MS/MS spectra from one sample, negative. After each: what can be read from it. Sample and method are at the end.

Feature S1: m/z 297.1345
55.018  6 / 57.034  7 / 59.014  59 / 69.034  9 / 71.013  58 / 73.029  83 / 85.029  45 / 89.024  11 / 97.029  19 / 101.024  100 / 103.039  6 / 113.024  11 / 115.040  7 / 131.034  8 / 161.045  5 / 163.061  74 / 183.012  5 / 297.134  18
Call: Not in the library, but it fragments like 2-[1-hydroxy-1-(4-methoxyphenyl)propan-2-yl]oxy-6-(hydroxymethyl)oxane-3,4,5-triol (COc1ccc(C(O)C(C)OC2OC(CO)C(O)C(O)C2O)cc1) offset by -46.0055 = -CH2O2. Likely C15H22O6, observed as [M-H]-. The link is tentative. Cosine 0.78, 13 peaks. Retention time: 82 s. Energy setting: 35.
Annotated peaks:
55.018 C3H3O-
57.034 C3H5O-
59.014 C2H3O2-
69.034 C4H5O-
71.013 C3H3O2-
73.029 C3H5O2-
85.029 C4H5O2-
89.024 C3H5O3-
97.029 C5H5O2-
101.024 C4H5O3-
113.024 C5H5O3-
115.040 C5H7O3-
161.045 C6H9O5-
297.134 C15H21O6- precursor

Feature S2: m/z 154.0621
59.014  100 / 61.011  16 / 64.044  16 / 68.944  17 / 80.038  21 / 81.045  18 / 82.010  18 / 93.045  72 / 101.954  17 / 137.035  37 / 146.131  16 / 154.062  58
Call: Composition C6H8N3O2-; not identified further. Likely class: Carboxylic acids and derivatives. (p = 1.00). Retention time: 409 s. Energy setting: 35.
Annotated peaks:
59.014 C2H3O2- loss of C4H5N3
80.038 C4H4N2-•
81.045 C4H5N2- loss of C2H3NO2
93.045 C5H5N2- loss of CH3NO2
137.035 C6H5N2O2- loss of NH3
154.062 C6H8N3O2- precursor

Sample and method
Species: Vibrio cholerae
Instrument: Thermo Fusion Orbitrap
Study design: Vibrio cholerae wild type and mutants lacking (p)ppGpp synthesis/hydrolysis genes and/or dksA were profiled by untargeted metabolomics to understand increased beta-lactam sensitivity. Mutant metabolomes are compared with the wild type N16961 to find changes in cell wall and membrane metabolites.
Material: bacterial cells
Method: hilic neg
Strain: N16961 background
Dataset: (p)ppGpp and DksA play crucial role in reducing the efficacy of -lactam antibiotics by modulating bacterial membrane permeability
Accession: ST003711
